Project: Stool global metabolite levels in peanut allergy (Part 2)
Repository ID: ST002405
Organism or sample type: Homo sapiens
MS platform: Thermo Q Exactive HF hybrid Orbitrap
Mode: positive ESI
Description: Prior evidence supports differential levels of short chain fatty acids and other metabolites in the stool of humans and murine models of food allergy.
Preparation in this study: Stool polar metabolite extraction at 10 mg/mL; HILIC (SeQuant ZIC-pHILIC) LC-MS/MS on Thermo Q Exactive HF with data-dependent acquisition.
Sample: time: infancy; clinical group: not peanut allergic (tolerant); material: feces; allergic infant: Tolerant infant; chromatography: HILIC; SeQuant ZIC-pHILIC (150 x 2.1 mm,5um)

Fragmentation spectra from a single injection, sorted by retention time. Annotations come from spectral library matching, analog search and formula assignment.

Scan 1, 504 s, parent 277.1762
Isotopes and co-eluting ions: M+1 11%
LARGE, >50%:
223.144 [C12H19N2O2+]
MEDIUM, 15-50%:
277.176 [precursor]
SMALL, <15%:
60.045,69.071,70.066,72.045,81.034 [C5H5O+],84.081 [C5H10N+],86.097 [C5H12N+],96.045,98.097,114.092,128.107 [C7H14NO+],145.134 [C7H17N2O+],164.107 [C10H14NO+],241.154 [C12H21N2O3+],259.165 [C12H23N2O4+]
Interpretation: Likely formula C12H24N2O5 ([M+H]+, ion C12H25N2O5+). Likely class: Organooxygen compounds.
Ranked candidates for C12H24N2O5 [M+H]+: CC(=O)NCCCCCNCC(=O)C(O)C(O)CO (in silico) 0.15 | CC(=O)NCCCCCNCC1(O)OCC(O)C1O (in silico) 0.05 | none of these 0.80

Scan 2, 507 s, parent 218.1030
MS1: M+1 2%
LARGE, >50%:
154.086 [C8H12NO2+],172.097 [C8H14NO3+],218.102 [precursor]
MEDIUM, 15-50%:
70.066 [C4H8N+],84.045 [C4H6NO+],126.092 [C7H12NO+],200.092 [C9H14NO4+]
SMALL, <15%:
56.050 [C3H6N+],68.050,71.050,74.060,77.943,85.029 [C4H5O2+],86.061,87.068,88.076 [C4H10NO+],94.065,108.081 [C7H10N+],113.071,114.055 [C5H8NO2+],115.087,116.071 [C5H10NO2+],117.074,136.076,159.077,182.081 [C9H12NO3+],183.076,201.088
Interpretation: Likely formula C9H15NO5 ([M+H]+, ion C9H16NO5+). Likely class: Carboxylic acids and derivatives.
Ranked candidates for C9H15NO5 [M+H]+: CC(=O)C(C)NC(CCC(=O)O)C(=O)O (in silico) 0.18 | none of these 0.82

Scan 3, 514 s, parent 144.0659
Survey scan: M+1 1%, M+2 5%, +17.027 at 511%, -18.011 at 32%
LARGE, >50%:
144.066 [precursor]
MEDIUM, 15-50%:
84.081,98.061 [C5H8NO+],98.097
SMALL, <15%:
55.019 [C3H3O+],69.035 [C4H5O+],70.030,70.066 [C4H8N+],71.050 [C4H7O+],77.952,78.921,78.941,81.035 [C5H5O+],83.050 [C5H7O+],84.045 [C4H6NO+],97.029 [C5H5O2+],98.025 [C4H4NO2+],99.045 [C5H7O2+],107.890,109.029 [C6H5O2+],126.055 [C6H8NO2+],127.106
Interpretation: The ion is C6H10NO3+.

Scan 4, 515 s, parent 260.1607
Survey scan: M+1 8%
LARGE, >50%:
131.118 [C6H15N2O+],260.160 [precursor]
MEDIUM, 15-50%:
72.081 [C4H10N+],84.045 [C4H6NO+],114.092 [C6H12NO+],197.128 [C10H17N2O2+],243.134 [C11H19N2O4+]
SMALL, <15%:
56.050,60.045,70.066,72.045,96.045 [C5H6NO+],128.028,130.050,138.092 [C8H12NO+],155.118,214.108,224.149,242.149
Interpretation: Likely formula C11H21N3O4 ([M+H]+, ion C11H22N3O4+). Likely class: Carboxylic acids and derivatives.
Ranked candidates for C11H21N3O4 [M+H]+: CC(=O)NCCCCNC(=O)CCC(N)C(=O)O (in silico) 0.18 | none of these 0.82

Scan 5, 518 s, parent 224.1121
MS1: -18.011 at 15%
LARGE, >50%:
164.092 [C6H14NO4+],206.103 [C8H16NO5+]
MEDIUM, 15-50%:
60.045 [C2H6NO+],69.035 [C4H5O+],85.029 [C4H5O2+],110.061 [C6H8NO+],111.045 [C6H7O2+],129.055 [C6H9O3+],138.055 [C7H8NO2+],140.060,182.102 [C6H16NO5+],188.092 [C8H14NO4+],224.113 [precursor]
SMALL, <15%:
57.034 [C3H5O+],58.996,73.066 [C4H9O+],75.042,82.066 [C5H8N+],83.050 [C5H7O+],84.045 [C4H6NO+],86.990,98.060 [C5H8NO+],126.055 [C6H8NO2+],128.061,140.072 [C7H10NO2+],170.070,178.088,186.076
Interpretation: Likely formula C8H17NO6 ([M+H]+, ion C8H18NO6+). Likely class: Organooxygen compounds.
Ranked candidates for C8H17NO6 [M+H]+: N-(1,3,4,5,6-pentahydroxyhexan-2-yl)acetamide, CC(=O)NC(CO)C(O)C(O)C(O)CO 0.45 | N-[(2S,3R,4R,5R)-2,3,4,5,6-pentahydroxyhexyl]acetamide, CC(=O)NCC(O)C(O)C(O)C(O)CO 0.10 | CC(=O)NC(CO)C(O)C(CO)OCO 0.04 | none of these 0.41

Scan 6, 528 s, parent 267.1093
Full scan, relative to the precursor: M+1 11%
LARGE, >50%:
267.109 [precursor]
MEDIUM, 15-50%:
110.072 [C5H8N3+],221.104 [C10H13N4O2+],249.098 [C11H13N4O3+]
SMALL, <15%:
56.050 [C3H6N+],58.939,77.946,77.950,78.068,81.045 [C4H5N2+],82.053,83.061 [C4H7N2+],84.045 [C4H6NO+],93.045 [C5H5N2+],95.060,148.087 [C8H10N3+],159.076,163.938,166.062 [C7H8N3O2+],176.082 [C9H10N3O+],194.091,204.077 [C10H10N3O2+],239.113 [C10H15N4O3+],250.082 [C11H12N3O4+]
Interpretation: Likely formula C11H14N4O4 ([M+H]+, ion C11H15N4O4+). Likely class: Carboxylic acids and derivatives.
Ranked candidates for C11H14N4O4 [M+H]+: O=C1CCC(C(=O)NC(Cc2cnc[nH]2)C(=O)O)N1 0.60 | none of these 0.40

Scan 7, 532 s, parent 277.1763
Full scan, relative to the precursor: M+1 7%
LARGE, >50%:
223.144 [C12H19N2O2+]
MEDIUM, 15-50%:
277.176 [precursor]
SMALL, <15%:
60.045,69.071 [C5H9+],70.066,72.045,81.034 [C5H5O+],84.082 [C5H10N+],86.097 [C5H12N+],96.045,98.097,128.107 [C7H14NO+],130.087,145.134 [C7H17N2O+],164.107 [C10H14NO+],241.155 [C12H21N2O3+],259.165 [C12H23N2O4+]
Interpretation: Likely formula C12H24N2O5 ([M+H]+, ion C12H25N2O5+).
Ranked candidates for C12H24N2O5 [M+H]+: CC(=O)NCCCCCNCC(=O)C(O)C(O)CO (in silico) 0.15 | CC(=O)NCCCCCNCC1(O)OCC(O)C1O (in silico) 0.05 | none of these 0.80

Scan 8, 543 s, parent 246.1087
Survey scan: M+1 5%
LARGE, >50%:
114.067 [C4H8N3O+],246.109 [precursor]
SMALL, <15%:
57.034,61.029,73.029 [C3H5O2+],86.072,115.039,186.088,228.097
Interpretation: The ion is C9H16N3O5+.

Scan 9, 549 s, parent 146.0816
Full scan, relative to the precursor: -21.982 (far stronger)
LARGE, >50%:
82.066 [C5H8N+],100.076 [C5H10NO+],146.081 [precursor]
SMALL, <15%:
58.937,77.946,85.021,88.955,97.904,107.880,128.071 [C6H10NO2+]
Interpretation: Likely formula C6H11NO3 ([M+H]+, ion C6H12NO3+). Likely class: Carboxylic acids and derivatives.
Ranked candidates for C6H11NO3 [M+H]+: CN1CC(O)CC1C(=O)O 0.22 | O=C(O)C1CCC(O)CN1 0.09 | none of these 0.69

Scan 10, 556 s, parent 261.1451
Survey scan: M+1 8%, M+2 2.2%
LARGE, >50%:
84.045 [C4H6NO+],86.097 [C5H12N+],197.129 [C10H17N2O2+],243.134 [C11H19N2O4+]
MEDIUM, 15-50%:
132.102 [C6H14NO2+]
SMALL, <15%:
56.050 [C3H6N+],69.071 [C5H9+],77.942,78.875,78.899,78.927,78.990,79.019,79.025,79.056,84.082,85.029,102.055 [C4H8NO2+],122.070,129.066 [C5H9N2O2+],144.066,148.061 [C5H10NO4+],154.087,188.071,225.123 [C11H17N2O3+],261.148 [precursor]
Interpretation: Likely formula C11H20N2O5 ([M+H]+, ion C11H21N2O5+). Likely class: Carboxylic acids and derivatives.
Ranked candidates for C11H20N2O5 [M+H]+: glutamylisoleucine, CCC(C)C(NC(=O)C(N)CCC(=O)O)C(=O)O 0.43 | Glu-Leu, CC(C)CC(NC(=O)C(N)CCC(=O)O)C(=O)O 0.03 | gamma-Glu-Ile, CCC(C)C(NC(=O)CCC(N)C(=O)O)C(=O)O 0.03 | none of these 0.51

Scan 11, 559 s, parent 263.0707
LARGE, >50%:
146.027 [C5H8NO2S+]
MEDIUM, 15-50%:
58.996 [C2H3S+],100.022 [C4H6NS+],263.070 [precursor]
SMALL, <15%:
86.990 [C3H3OS+],105.001 [C3H5O2S+],159.076,209.128,217.064 [C8H13N2O3S+]
Interpretation: Likely formula C9H14N2O5S ([M+H]+, ion C9H15N2O5S+). Likely class: Carboxylic acids and derivatives.
Ranked candidates for C9H14N2O5S [M+H]+: CC(NC(=O)C1(C)NC(C(=O)O)CS1)C(=O)O (in silico) 0.19 | none of these 0.81

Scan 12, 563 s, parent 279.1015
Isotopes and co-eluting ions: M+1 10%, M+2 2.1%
LARGE, >50%:
150.058 [C5H12NO2S+]
MEDIUM, 15-50%:
56.050 [C3H6N+],84.045 [C4H6NO+],104.053 [C4H10NS+],133.032 [C5H9O2S+ (*C(CCSC)C(=O)O)],279.101 [precursor]
SMALL, <15%:
61.011 [C2H5S+],85.029 [C4H5O2+],87.027 [C4H7S+],102.056 [C4H8NO2+ (*CCC(N)C(=O)O)],130.050 [C5H8NO3+],149.023,159.075,168.066 [C8H10NO3+],216.070 [C9H14NO3S+],262.074 [C10H16NO5S+]
Interpretation: gamma-Glutamylmethionine, C10H18N2O5S, [M+H]+, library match (level 2). SMILES CSCCC(N=C(O)CCC(N)C(=O)O)C(=O)O. Class: Organic acids and derivatives > Carboxylic acids and derivatives.

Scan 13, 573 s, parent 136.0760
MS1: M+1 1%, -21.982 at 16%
LARGE, >50%:
91.055 [C7H7+],136.076 [precursor]
MEDIUM, 15-50%:
119.049 [C8H7O+]
SMALL, <15%:
65.039,107.050 [C7H7O+],118.066
Interpretation: The ion is C8H10NO+.

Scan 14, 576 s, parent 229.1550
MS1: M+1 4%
LARGE, >50%:
229.155 [precursor]
MEDIUM, 15-50%:
70.066 [C4H8N+]
SMALL, <15%:
58.066 [C3H8N+],60.082 [C3H10N+],68.050,96.081 [C6H10N+],114.055 [C5H8NO2+],114.091,142.086 [C7H12NO2+]
Interpretation: The ion is C11H21N2O3+. Likely class: Carboxylic acids and derivatives.
Ranked candidates for C11H20N2O3 [M]+: Tmap, CC(C(=O)N1CCCC1C(=O)[O-])[N+](C)(C)C 0.30 | none of these 0.70

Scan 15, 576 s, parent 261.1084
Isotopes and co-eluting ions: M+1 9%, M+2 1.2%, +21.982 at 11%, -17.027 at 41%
LARGE, >50%:
144.066 [C6H10NO3+]
SMALL, <15%:
56.050 [C3H6N+],57.034,70.066,72.045,74.061,84.045,84.081,86.097 [C5H12N+],98.061 [C5H8NO+],102.055 [C4H8NO2+],171.076,197.129,215.103,217.082,243.134,261.108 [precursor]
Interpretation: Likely formula C10H16N2O6 ([M+H]+, ion C10H17N2O6+). Likely class: Carboxylic acids and derivatives.

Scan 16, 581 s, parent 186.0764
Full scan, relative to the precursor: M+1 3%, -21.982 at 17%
LARGE, >50%:
138.055 [C7H8NO2+],186.076 [precursor]
MEDIUM, 15-50%:
96.045 [C5H6NO+],126.055 [C6H8NO2+],140.071 [C7H10NO2+],144.066 [C6H10NO3+],168.065 [C8H10NO3+]
SMALL, <15%:
53.039,56.050,58.939,60.045 [C2H6NO+],68.050,69.034 [C4H5O+],70.066,72.045,74.894,80.050 [C5H6N+],81.034 [C5H5O+],84.045 [C4H6NO+],97.029 [C5H5O2+],98.061 [C5H8NO+],99.045,107.885,108.045,109.029 [C6H5O2+],112.076 [C6H10NO+],120.854,127.039 [C6H7O3+]
Interpretation: The ion is C8H12NO4+. Likely class: Organooxygen compounds.
Ranked candidates: N-acetylglucosamine, CC(=O)NC1C(O)OC(CO)C(O)C1O as [M+H-2H2O]+ 0.30 | N-Acetyl-D-Mannosamine, CC(=O)NC(C=O)C(O)C(O)C(O)CO as [M+H-2H2O]+ 0.13 | CC(=O)NC1C2OCC(O2)C(O)C1O as [M+H-H2O]+ 0.09 | 2-Acetamidoglucal, CC(=O)NC1=COC(CO)C(O)C1O as [M+H-H2O]+ 0.08 | CC(=O)NC1=CC(O)C(CO)OC1O as [M+H-H2O]+ 0.06 | none of these 0.34

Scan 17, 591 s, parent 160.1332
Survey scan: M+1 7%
LARGE, >50%:
160.133 [precursor]
MEDIUM, 15-50%:
60.082 [C3H10N+],101.060 [C5H9O2+]
SMALL, <15%:
55.055 [C4H7+],59.050 [C3H7O+],83.050 [C5H7O+],96.081 [C6H10N+],142.086
Interpretation: The ion is C8H18NO2+.

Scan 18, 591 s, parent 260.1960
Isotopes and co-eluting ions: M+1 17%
LARGE, >50%:
84.081 [C5H10N+],260.197 [precursor]
MEDIUM, 15-50%:
129.102 [C6H13N2O+],243.171 [C12H23N2O3+]
SMALL, <15%:
56.050 [C3H6N+],67.055 [C5H7+],86.097 [C5H12N+],101.108 [C5H13N2+],147.113 [C6H15N2O2+],243.197
Interpretation: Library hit: H-Lys-Leu-OH; C12H25N3O3; [M+H]+; N(C(=O)C(N)CCCCN)C(CC(C)C)C(=O)O. Regioisomers cannot be ruled out by MS2.

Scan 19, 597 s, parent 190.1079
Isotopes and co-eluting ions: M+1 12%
LARGE, >50%:
126.092 [C7H12NO+],190.108 [precursor]
MEDIUM, 15-50%:
55.055 [C4H7+],90.056 [C3H8NO2+],98.097 [C6H12N+],101.060 [C5H9O2+],144.102 [C7H14NO2+]
SMALL, <15%:
57.035,58.029,58.066,59.050 [C3H7O+],60.082 [C3H10N+],67.055,70.066,77.942,82.066,83.050 [C5H7O+],84.045 [C4H6NO+],85.066 [C5H9O+],94.039,126.055,130.050 [C5H8NO3+],144.066 [C6H10NO3+],144.139,154.087 [C8H12NO2+],159.068,160.964,172.098
Interpretation: The ion is C8H16NO4+. Likely class: Carboxylic acids and derivatives.

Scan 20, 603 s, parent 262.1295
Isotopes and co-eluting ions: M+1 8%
LARGE, >50%:
85.029 [C4H5O2+],262.129 [precursor]
SMALL, <15%:
55.019,57.034 [C3H5O+],58.940,60.082 [C3H10N+],73.029 [C3H5O2+],77.948,84.082,84.938,88.969,101.024 [C4H5O3+],103.039 [C4H7O3+],107.885,119.034,144.102 [C7H14NO2+],185.045 [C8H9O5+],203.055 [C8H11O6+]
Interpretation: [M+H]+ of CAR 4:1;O2, C11H19NO6; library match, given at the level the spectrum supports.
